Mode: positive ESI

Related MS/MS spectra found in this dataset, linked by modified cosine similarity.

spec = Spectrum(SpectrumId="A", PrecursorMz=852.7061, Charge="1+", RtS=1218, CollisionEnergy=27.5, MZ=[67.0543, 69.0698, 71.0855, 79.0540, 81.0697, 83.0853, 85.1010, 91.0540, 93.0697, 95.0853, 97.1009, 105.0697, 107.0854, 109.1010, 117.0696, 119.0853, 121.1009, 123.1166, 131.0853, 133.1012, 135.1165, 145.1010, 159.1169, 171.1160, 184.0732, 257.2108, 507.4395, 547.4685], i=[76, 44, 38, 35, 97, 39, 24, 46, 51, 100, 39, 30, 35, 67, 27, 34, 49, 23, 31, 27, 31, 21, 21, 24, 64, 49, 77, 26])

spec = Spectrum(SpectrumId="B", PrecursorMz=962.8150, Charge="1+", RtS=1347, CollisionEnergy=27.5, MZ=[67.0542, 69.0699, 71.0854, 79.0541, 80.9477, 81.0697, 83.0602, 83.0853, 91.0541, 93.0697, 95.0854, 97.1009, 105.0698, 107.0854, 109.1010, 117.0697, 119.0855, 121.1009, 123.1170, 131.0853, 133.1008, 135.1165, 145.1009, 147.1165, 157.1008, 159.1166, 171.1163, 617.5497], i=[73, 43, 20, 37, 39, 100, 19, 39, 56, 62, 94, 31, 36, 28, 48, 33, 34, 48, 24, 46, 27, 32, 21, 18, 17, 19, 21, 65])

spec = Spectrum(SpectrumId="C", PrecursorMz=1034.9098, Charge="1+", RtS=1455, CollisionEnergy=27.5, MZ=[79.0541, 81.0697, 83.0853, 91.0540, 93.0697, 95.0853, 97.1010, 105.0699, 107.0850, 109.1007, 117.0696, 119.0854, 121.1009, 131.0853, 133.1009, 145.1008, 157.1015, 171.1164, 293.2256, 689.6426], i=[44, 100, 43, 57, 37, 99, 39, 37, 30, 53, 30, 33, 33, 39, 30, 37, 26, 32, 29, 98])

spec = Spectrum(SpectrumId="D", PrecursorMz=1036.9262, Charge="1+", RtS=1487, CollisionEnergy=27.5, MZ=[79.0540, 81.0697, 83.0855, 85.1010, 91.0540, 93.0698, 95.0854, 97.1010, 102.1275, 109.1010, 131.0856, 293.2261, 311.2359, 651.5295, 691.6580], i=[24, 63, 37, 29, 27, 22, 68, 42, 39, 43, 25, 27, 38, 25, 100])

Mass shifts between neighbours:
B = A +C8H14 (110.1089)
C = B +C5H12 (72.0949)
D = C +H2 (2.0163)

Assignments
B: C62H108NO6+; most likely C62H104O6 as [M+NH4]+. No structure assigned.
A: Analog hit: TG 55:8 | [M+NH4]+ | delta -54.0470 | -C4H6. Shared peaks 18, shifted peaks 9. Ion C54H94NO6+, neutral C54H90O6. The scaffold is a hypothesis.
C: C67H120NO6+; most likely C67H116O6 as [M+NH4]+. No structure assigned.
D: Composition C67H122NO6+; not identified further.
